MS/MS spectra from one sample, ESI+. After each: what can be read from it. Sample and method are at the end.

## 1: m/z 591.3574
89.0593:100.0 [C4H9O2+] 133.0856:43.3 [C6H13O3+] 87.0437:15.3 [C4H7O2+] 107.0699:7.2 90.0627:4.0 177.1117:3.3 [C8H17O4+]
Interpretation: Formula C26H54O14, ion [M+H]+. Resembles HO-PEG13-OH (OCCOCCOCCOCCOCCOCCOCCOCCOCCOCCOCCOCCOCCO) but not peak for peak; possibly an isomer. Retention 7.2 min.

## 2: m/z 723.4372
89.0594:100.0 [C4H9O2+ (*CCOCCO)] 133.0858:38.4 [C6H13O3+ (*CCOCCOCCO)] 87.0438:21.2 [C4H7O2+] 107.0700:6.6 [C4H11O3+ (*OCCOCCO)] 177.1123:3.8 131.0703:3.1
Interpretation: C32H66O17, seen as [M+H]+; assigned to HO-PEG16-OH, OCCOCCOCCOCCOCCOCCOCCOCCOCCOCCOCCOCCOCCOCCOCCOCCO. Likely class: Organooxygen compounds. Retention 8.0 min.
Ranked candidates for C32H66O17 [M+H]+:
- HO-PEG16-OH, OCCOCCOCCOCCOCCOCCOCCOCCOCCOCCOCCOCCOCCOCCOCCOCCO: 0.95
- something else: 0.05

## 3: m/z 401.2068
234.1122:100.0 [C13H16NO3+] 401.2068:38.6 [C22H29N2O5+ (precursor)] 173.0959:28.8 [C12H13O+] 161.0960:15.1 [C11H13O+] 135.0803:14.0 [C9H11O+] 74.0598:7.1 [C3H8NO+] 147.0804:3.8
Interpretation: Likely formula C22H28N2O5 ([M+H]+, ion C22H29N2O5+). Retention 8.6 min.
Ranked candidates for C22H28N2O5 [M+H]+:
- CC(Cc1ccc(OCC2CNC(=O)O2)cc1)NCC(O)COc1ccccc1 (in silico): 0.20
- something else: 0.80

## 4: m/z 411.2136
411.2132:100.0 [C21H27N6O3+ (precursor)] 139.0724:30.5 135.0802:28.5 [C9H11O+] 183.0985:28.0 [C6H11N6O+] 277.1404:24.4 [C12H17N6O2+] 393.2029:17.5 [C21H25N6O2+ (H2O lost)] 165.0880:15.7 [C6H9N6+] 267.1364:9.6 127.0725:8.4 172.0693:3.6 151.0720:2.7 167.1032:2.7 [C6H11N6+] 259.1302:2.7 [C12H15N6O+] 140.0795:2.6 171.8349:1.6 115.8895:1.5 362.3084:1.5 84.8692:1.5 104.9622:1.5 396.9749:1.5 370.2037:1.4 150.1881:1.4
Interpretation: Likely formula C21H26N6O3 ([M+H]+, ion C21H27N6O3+). Likely class: Benzene and substituted derivatives. Retention 8.8 min.
Ranked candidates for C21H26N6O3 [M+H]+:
- CC(C)(c1ccc(O)cc1)c1ccc(OCC(O)CNc2nc(N)nc(N)n2)cc1 (in silico): 0.21
- something else: 0.79

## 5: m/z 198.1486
198.1484:100.0 [C11H20NO2+ (precursor)] 135.1165:96.7 [C10H15+ (CH5NO2 lost)] 152.1432:77.1 [C10H18N+ (CH2O2 lost)] 153.1270:53.0 [C10H17O+ (CH3NO lost)] 170.1535:32.0 [C10H20NO+ (CO lost)] 69.0694:24.0 [C5H9+] 97.0644:22.3 [C6H9O+] 100.0752:18.4 [C5H10NO+ (C6H10O lost)] 111.1163:17.8 [C8H15+ (C3H5NO2 lost)] 107.0845:16.6 [C8H11+ (C3H9NO2 lost)] 114.0903:13.9 [C6H12NO+ (C5H8O lost)] 93.0690:13.0 [C7H9+] 81.0690:12.9 [C6H9+] 163.1101:12.9 121.1001:11.3 [C9H13+ (C2H7NO2 lost)] 95.0846:10.0 [C7H11+] 83.0846:9.6 [C6H11+] 79.0533:9.5 [C6H7+] 111.0795:9.5 [C7H11O+ (C4H9NO lost)] 145.0999:8.8 [C11H13+ (2 H2O + NH3 lost)] 180.1101:6.3 85.0642:5.6 [C5H9O+]
Interpretation: The ion is C11H20NO2+. Retention 8.9 min.
Ranked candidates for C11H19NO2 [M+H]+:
- azacyclododecane-2,12-dione, O=C1CCCCCCCCCC(=O)N1: 0.11
- something else: 0.89

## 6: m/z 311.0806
156.0766:100.0 [C6H10N3O2+ (*Nc1cc(OC)nc(OC)n1)] 156.0114:94.6 [C6H6NO2S+ (*S(=O)(=O)c1ccc(N)cc1)] 311.0808:56.2 [C12H15N4O4S+ (precursor)] 245.1033:33.3 [C12H13N4O2+ (H2O2S lost)] 108.0442:28.5 [C6H6NO+] 218.0230:17.4 [C6H8N3O4S+ (*S(=O)(=O)Nc1cc(OC)nc(OC)n1)] 155.0690:8.7 [C8H11O3+] 157.0806:3.8 230.0797:3.6 157.0149:3.6 246.1067:3.1 154.0612:3.0 [C6H8N3O2+ (*Nc1cc(OC)nc(OC)n1)]
Interpretation: Neutral formula C12H14N4O4S ([M+H]+); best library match Sulfadimethoxine, SMILES COc1cc(NS(=O)(=O)c2ccc(N)cc2)nc(OC)n1. Belongs to Benzenoids / Benzene and substituted derivatives. Retention 9.0 min.

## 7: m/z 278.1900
278.1899:100.0 [C20H24N+ (precursor)] 233.1321:82.3 [C18H17+ (C2H7N lost)] 117.0696:28.5 [C9H9+] 105.0695:26.9 [C8H9+] 91.0539:24.4 [C7H7+ benzyl/tropylium] 191.0852:18.8 [C15H11+ (C5H13N lost)] 155.0853:9.7 [C12H11+] 218.1087:8.1 205.1008:7.4 [C16H13+ (*C=C1c2ccccc2CCc2ccccc21)] 84.0804:7.1 [C5H10N+] 234.1354:6.0 179.0852:5.3 [C14H11+ (C6H13N lost)] 178.0775:3.3 129.0696:3.2 [C10H9+] 207.1166:2.6 [C16H15+ (*C=C1c2ccccc2CCc2ccccc21)]
Interpretation: Level 2: Amitriptyline | C20H23N | [M+H]+ | CN(C)CCC=C1c2ccccc2CCc2ccccc21. Class: Benzenoids / Dibenzocycloheptenes. Retention 9.7 min.

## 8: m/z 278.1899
278.1901:100.0 [C20H24N+ (precursor)] 233.1323:84.3 [C18H17+ (C2H7N lost)] 117.0697:31.4 [C9H9+] 105.0696:30.0 [C8H9+] 91.0539:28.3 [C7H7+ benzyl/tropylium] 191.0854:20.3 [C15H11+ (C5H13N lost)] 234.1356:13.0 155.0854:10.8 [C12H11+] 205.1010:9.0 [C16H13+ (*C=C1c2ccccc2CCc2ccccc21)] 84.0805:8.9 [C5H10N+] 218.1088:8.4 179.0854:5.2 [C14H11+ (C6H13N lost)] 178.0776:3.4 129.0697:3.4 [C10H9+] 192.0892:3.0 207.1167:2.9 [C16H15+ (*C=C1c2ccccc2CCc2ccccc21)] 193.1010:2.7 [C15H13+ (C5H11N lost)]
Interpretation: [M+H]+ of Amitriptyline (C20H23N); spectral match. c1cccc2c1C(=CCCN(C)C)c1ccccc1CC2. Compound class: Benzenoids > Dibenzocycloheptenes. Retention 10.3 min.

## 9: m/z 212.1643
166.1588:100.0 [C11H20N+ (CH2O2 lost)] 149.1323:92.4 [C11H17+ (CH5NO2 lost)] 212.1642:90.4 [C12H22NO2+ (precursor)] 83.0852:27.0 [C6H11+] 167.1427:26.6 [C11H19O+ (CH3NO lost)] 184.1697:25.0 [C11H22NO+ (CO lost)] 81.0697:18.9 [C6H9+] 159.1168:17.5 [C12H15+ (2 H2O + NH3 lost)] 107.0851:17.1 [C8H11+] 69.0696:16.8 [C5H9+] 93.0695:16.8 [C7H9+] 111.0799:14.8 [C7H11O+] 121.1011:14.6 [C9H13+ (C3H9NO2 lost)] 100.0750:12.6 [C5H10NO+] 97.0642:11.9 [C6H9O+] 114.0912:11.8 [C6H12NO+ (C6H10O lost)] 194.1529:8.8 [C12H20NO+ (H2O lost)] 109.1001:8.3 [C8H13+] 95.0845:7.6 [C7H11+] 67.0536:7.2 [C5H7+] 97.1002:7.1 [C7H13+] 123.1156:6.6 [C9H15+ (C3H7NO2 lost)]
Interpretation: The ion is C12H22NO2+. Retention 10.4 min.

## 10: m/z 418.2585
135.0803:100.0 [C9H11O+] 209.1168:46.5 [C12H17O3+] 376.2110:45.0 [C21H30NO5+ (C3H6 lost)] 173.0963:19.1 [C12H13O+] 251.1654:17.9 [C18H21N+•] 74.0596:17.8 [C3H8NO+] 161.0963:13.2 [C11H13O+] 418.2561:11.7 [C24H36NO5+ (precursor)] 208.1328:9.2 [C12H18NO2+] 75.0441:6.6 [C3H7O2+] 191.1059:6.4 [C12H15O2+] 353.0336:4.5 237.9970:4.3 400.2885:4.0 236.9349:4.0 252.7691:4.0 253.8698:3.9 352.9952:3.9 201.2001:3.9 125.1123:3.8 119.8766:3.8 385.1442:3.8
Interpretation: Likely formula C24H35NO5 ([M+H]+, ion C24H36NO5+). Likely class: Benzene and substituted derivatives. Retention 10.6 min.
Ranked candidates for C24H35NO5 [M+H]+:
- CC(C)OCC(O)COc1ccc(C(C)(C)c2ccc(OCC(O)CN)cc2)cc1 (in silico): 0.14
- something else: 0.86

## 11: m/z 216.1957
163.1477:100.0 [C12H19+ (2 H2O + NH3 lost)] 97.1006:47.3 [C7H13+] 83.0851:39.7 [C6H11+] 107.0852:25.7 [C8H11+] 181.1583:25.0 [C12H21O+ (H2O + NH3 lost)] 121.1009:24.5 [C9H13+ (C3H13NO2 lost)] 125.0957:21.7 95.0851:17.7 [C7H11+] 97.0644:17.6 [C6H9O+] 111.0800:17.4 [C7H11O+] 109.1008:16.7 [C8H13+] 81.0696:13.6 [C6H9+] 198.1848:12.7 [C12H24NO+ (H2O lost)] 139.1115:11.9 [C9H15O+ (C3H11NO lost)] 114.0904:10.1 [C6H12NO+] 69.0697:7.6 185.0200:7.3 154.0737:7.3 93.0695:7.2 [C7H9+] 147.8274:6.7 149.0456:6.0 160.1720:5.9
Interpretation: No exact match. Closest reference: 3-hydroxylauric acid, CCCCCCCCCC(O)CC(=O)O ([M+H]+ 217.1798), shifted by -0.9840 (+HN -O). So [M+H]+ of C12H25NO2. Most simply O replaced by NH (such as acid to amide), position undetermined. The formula is firmer than the structure. Retention 10.7 min.

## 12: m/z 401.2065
173.0920:100.0 [C7H13N2O3+] 383.1970:18.6 [C22H27N2O4+ (H2O lost)] 135.0805:16.7 [C9H11O+] 129.0656:13.9 [C5H9N2O2+] 267.1356:6.5 401.2108:5.0 [C22H29N2O5+ (precursor)]
Interpretation: Likely formula C22H28N2O5 ([M+H]+, ion C22H29N2O5+). Likely class: Benzene and substituted derivatives. Retention 10.9 min.

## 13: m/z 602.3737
215.1276:100.0 [C11H19O4+] 259.1526:11.7 [C13H23O5+] 89.0592:10.9 [C4H9O2+] 125.0955:7.0 [C8H13O+] 303.1799:6.1 [C15H27O6+] 133.0853:5.9 [C6H13O3+] 400.1036:4.5 323.0647:3.7 341.8652:3.6 197.1153:3.4 253.1254:3.2 253.8245:3.2 250.7652:3.1 567.7438:3.1 172.9881:3.0 147.1739:3.0
Interpretation: Likely formula C27H52O13 ([M+NH4]+, ion C27H56NO13+). Retention 11.1 min.
Ranked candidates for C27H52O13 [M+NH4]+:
- O=C(O)CCCCCCCC(=O)OCCOCCOCCOCCOCCOCCOCCOCCOCCO (in silico): 0.15
- O=C(CCCCCCCC(=O)OCCOCCOCCOCCOCCO)OCCOCCOCCOCCO (in silico): 0.07
- something else: 0.78

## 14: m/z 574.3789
89.0593:100.0 [C4H9O2+] 199.1324:78.9 [C11H19O3+] 133.0857:66.2 [C6H13O3+] 173.1170:49.2 [C9H17O3+] 109.1010:37.6 [C8H13+] 155.1067:36.0 [C9H15O2+] 137.0957:21.9 [C9H13O+] 87.0437:21.6 [C4H7O2+] 119.0852:12.9 [C9H11+] 107.0701:10.7 [C4H11O3+] 169.1223:10.2 [C10H17O2+] 95.0853:9.9 [C7H11+] 67.0540:7.7 [C5H7+] 521.3893:7.6 214.8759:7.4 477.9589:7.0 285.8560:6.8 355.7525:6.7 171.0734:6.5 135.1278:6.4 385.9111:6.4 114.8704:6.3
Interpretation: Likely formula C26H52O12 ([M+NH4]+, ion C26H56NO12+). Retention 11.3 min.

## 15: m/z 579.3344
393.2084:100.0 [C16H34NaO9+] 579.3337:21.0 [C26H52NaO12+ (precursor)] 547.3083:16.6 [C25H48NaO11+ (CH4O lost)]
Interpretation: Likely formula C26H52O12 ([M+Na]+, ion C26H52NaO12+). Another ion of the same compound would help confirm this. Retention 11.3 min.

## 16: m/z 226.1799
180.1746:100.0 [C12H22N+ (CH2O2 lost)] 226.1801:79.0 [C13H24NO2+ (precursor)] 163.1480:60.4 [C12H19+ (CH5NO2 lost)] 83.0853:26.3 [C6H11+] 81.0696:23.5 [C6H9+] 95.0852:23.1 [C7H11+] 97.1009:21.8 [C7H13+] 181.1585:20.4 [C12H21O+ (CH3NO lost)] 121.1010:20.1 [C9H13+] 198.1852:19.5 107.0853:19.3 [C8H11+] 173.1323:14.2 [C13H17+ (2 H2O + NH3 lost)] 124.1119:11.4 [C8H14N+] 111.0803:11.0 [C7H11O+] 114.0911:10.8 [C6H12NO+] 100.0753:8.5 [C5H10NO+] 93.0695:8.5 [C7H9+] 138.1277:8.1 [C9H16N+ (C4H8O2 lost)] 208.1694:7.4 [C13H22NO+ (H2O lost)] 97.0645:6.8 [C6H9O+] 128.1069:6.8 [C7H14NO+ (C6H10O lost)] 135.1166:6.4 [C10H15+ (C3H9NO2 lost)]
Interpretation: Level 3: related to the [M+H-H2O]+ ion of Brassylic acid, O=C(O)CCCCCCCCCCCC(=O)O, with +HN -O (-0.9840 Da). That gives C13H24NO2+. The formula is firmer than the structure. Retention 11.7 min.

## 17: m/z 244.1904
226.1799:100.0 [C13H24NO2+ (H2O lost)] 180.1743:42.9 [C12H22N+ (CH2O2 + H2O lost)] 163.1481:31.3 [C12H19+ (CH7NO3 lost)] 198.1833:15.7 121.0999:12.5 [C9H13+] 181.1569:12.1 173.1305:10.4 227.1615:8.4 208.1687:8.2 [C13H22NO+ (2 H2O lost)] 81.0695:6.8 [C6H9+] 138.1267:6.8 [C9H16N+] 95.0846:6.7 [C7H11+] 123.1160:5.4 [C9H15+] 171.2160:5.2 119.8817:5.1 175.0194:5.0 93.8619:4.8 89.1220:4.6 142.1184:4.4 72.0794:4.2
Interpretation: Likely formula C13H25NO3 ([M+H]+, ion C13H26NO3+). Likely class: Fatty Acyls. Retention 11.8 min.
Ranked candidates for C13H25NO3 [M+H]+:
- 13-amino-13-oxotridecanoic acid, NC(=O)CCCCCCCCCCCC(=O)O (in silico): 0.21
- something else: 0.79

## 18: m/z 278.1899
278.1900:100.0 [C20H24N+ (precursor)] 233.1322:82.7 [C18H17+ (C2H7N lost)] 105.0694:29.7 [C8H9+] 117.0695:25.2 [C9H9+] 91.0539:21.9 [C7H7+] 191.0853:21.4 [C15H11+ (C5H13N lost)] 205.1017:9.7 [C16H13+ (C4H11N lost)] 155.0853:8.9 [C12H11+] 84.0806:7.7 [C5H10N+] 218.1089:7.5 179.0860:5.7 [C14H11+ (C6H13N lost)] 193.1019:4.5 207.1162:4.1 [C16H15+ (C4H9N lost)] 141.0699:3.0 178.0774:2.7 164.0930:2.6 105.9202:2.6 171.8232:2.5
Interpretation: The ion is C20H24N+. Likely class: Dibenzocycloheptenes. Retention 12.4 min.

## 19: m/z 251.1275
205.1217:100.0 [C13H17O2+ (CH2O2 lost)] 149.0593:77.1 [C9H9O2+] 233.1164:37.6 [C14H17O3+ (H2O lost)] 69.0331:5.9 [C4H5O+]
Interpretation: Likely formula C14H18O4 ([M+H]+, ion C14H19O4+). Likely class: Organooxygen compounds. Retention 12.6 min.
Ranked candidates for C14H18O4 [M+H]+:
- 5-(4-ethoxyphenyl)-3-methyl-5-oxopentanoic acid, CCOc1ccc(C(=O)CC(C)CC(=O)O)cc1: 0.22
- 6-(4-ethoxyphenyl)-6-oxohexanoic acid, CCOc1ccc(C(=O)CCCCC(=O)O)cc1: 0.17
- something else: 0.61

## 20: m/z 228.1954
95.0851:100.0 [C7H11+] 109.1007:73.0 [C8H13+] 210.1846:52.5 [C13H24NO+ (H2O lost)] 175.1477:47.2 [C13H19+ (2 H2O + NH3 lost)] 83.0852:33.8 [C6H11+] 81.0694:32.1 [C6H9+] 97.1006:30.1 [C7H13+] 133.1007:18.9 [C10H13+ (C3H13NO2 lost)] 119.0852:17.0 [C9H11+] 123.1165:16.5 [C9H15+] 67.0539:15.0 [C5H7+] 193.1575:14.1 [C13H21O+ (H2O + NH3 lost)] 69.0694:12.8 [C5H9+] 147.1161:11.9 [C11H15+ (C2H11NO2 lost)] 93.0693:11.6 [C7H9+] 151.1476:9.7 [C11H19+ (C2H7NO2 lost)] 107.0851:8.6 [C8H11+] 97.0643:7.6 [C6H9O+] 149.1314:7.4 [C11H17+ (C2H9NO2 lost)] 228.1956:7.0 [C13H26NO2+ (precursor)] 111.0800:6.7 [C7H11O+] 137.0954:6.4
Interpretation: The ion is C13H26NO2+. Likely class: Fatty Acyls. Retention 13.1 min.

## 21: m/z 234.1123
173.0958:100.0 [C12H13O+ (CH3NO2 lost)] 135.0802:88.1 [C9H11O+ (C4H5NO2 lost)] 161.0959:43.0 [C11H13O+ (C2H3NO2 lost)] 234.1121:32.6 [C13H16NO3+ (precursor)] 147.0802:29.5 [C10H11O+ (C3H5NO2 lost)] 145.1010:18.4 [C11H13+ (C2H3NO3 lost)] 155.0853:14.5 [C12H11+ (CH5NO3 lost)] 145.0645:11.7 [C10H9O+ (C3H7NO2 lost)] 100.0389:10.0 [C4H6NO2+] 74.0233:7.7 [C2H4NO2+] 107.0488:5.8 [C7H7O+] 117.0695:5.0 [C9H9+] 56.0492:4.7 [C3H6N+] 143.0852:4.4 [C11H11+ (C2H5NO3 lost)] 133.0642:3.6 131.0491:3.2 [C9H7O+] 119.0854:3.1 [C9H11+]
Interpretation: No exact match. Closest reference: Metaxalone, Cc1cc(C)cc(OCC2CNC(=O)O2)c1 ([M+H]+ 222.1125), shifted by +12.0000 (+C). So [M+H]+ of C13H15NO3. The link is tentative. Retention 13.1 min.

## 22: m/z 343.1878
98.9838:100.0 [H4O4P+] 143.0101:69.3 [C2H8O5P+] 57.0696:38.4 [C4H9+] 124.9993:36.5 [C2H6O4P+] 83.0852:32.2 [C6H11+] 101.0958:24.8 [C6H13O+] 199.0725:17.0 [C6H16O5P+] 55.0541:11.4 [C4H7+] 243.0985:11.4 [C8H20O6P+] 116.9947:7.8 310.3300:5.6 196.8746:5.3 265.1935:5.1 87.9924:4.9 140.9219:4.9 151.1874:4.9 80.0702:4.6
Interpretation: Likely formula C14H31O7P ([M+H]+, ion C14H32O7P+). Likely class: Organic phosphoric acids and derivatives. Retention 13.2 min.
Ranked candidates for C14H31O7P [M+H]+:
- bis(2-butoxyethyl) 2-hydroxyethyl phosphate, CCCCOCCOP(=O)(OCCO)OCCOCCCC: 0.30
- CCCCOCCOCCOP(=O)(O)OCCOCCCC (in silico): 0.11
- something else: 0.59

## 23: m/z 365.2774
307.2719:100.0 [C17H36N2NaO+ (C2H2O2 lost)] 262.2141:47.8 [C15H29NNaO+] 240.2321:44.8 [C15H30NO+] 126.0524:44.4 [C4H9NNaO2+] 365.2772:21.0 [C19H38N2NaO3+ (precursor)]
Interpretation: Lauramidopropyl betaine, CCCCCCCCCCCC(=O)NCCC[N+](C)(C)CC(=O)[O-] or a close isomer (C19H38N2O3, [M+Na]+). Likely class: Carboxylic acids and derivatives. Retention 13.8 min.
Ranked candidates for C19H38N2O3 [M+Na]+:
- Lauramidopropyl betaine, CCCCCCCCCCCC(=O)NCCC[N+](C)(C)CC(=O)[O-]: 0.94
- something else: 0.06

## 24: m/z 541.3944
59.0489:100.0 [C3H7O+] 117.0907:38.9 [C6H13O2+] 115.0752:10.1 [C6H11O2+] 175.1329:6.7 [C9H19O3+] 499.0583:5.3 99.0801:4.6 [C6H11O+] 203.7883:3.7 244.9993:3.4 124.9066:3.3 57.0333:3.2 [C3H5O+] 294.9477:3.2 248.0258:3.1 459.1925:3.0 110.0069:3.0
Interpretation: C27H56O10, seen as [M+H]+. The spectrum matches PPG (9), CC(O)COC(C)COC(C)COC(C)COC(C)COC(C)COC(C)COC(C)COC(C)CO (MSI level 2). Class: Organic oxygen compounds > Organooxygen compounds. Retention 14.3 min.

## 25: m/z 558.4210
59.0489:100.0 [C3H7O+] 117.0907:56.3 [C6H13O2+] 115.0749:11.8 [C6H11O2+] 57.0333:8.7 [C3H5O+] 175.1327:7.7 [C9H19O3+] 99.0801:4.3 [C6H11O+] 101.0956:3.1
Interpretation: C27H56O10, seen as [M+NH4]+; assigned to PPG (9), CC(O)COC(C)COC(C)COC(C)COC(C)COC(C)COC(C)COC(C)COC(C)CO. Likely class: Organooxygen compounds. Retention 14.3 min.
Ranked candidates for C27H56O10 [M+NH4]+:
- PPG (9), CC(O)COC(C)COC(C)COC(C)COC(C)COC(C)COC(C)COC(C)COC(C)CO: 0.96
- something else: 0.04

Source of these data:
Acquired on: Q Exactive
Study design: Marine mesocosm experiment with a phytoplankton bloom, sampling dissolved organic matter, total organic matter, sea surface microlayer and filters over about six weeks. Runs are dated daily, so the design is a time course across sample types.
Run type: blank
Title: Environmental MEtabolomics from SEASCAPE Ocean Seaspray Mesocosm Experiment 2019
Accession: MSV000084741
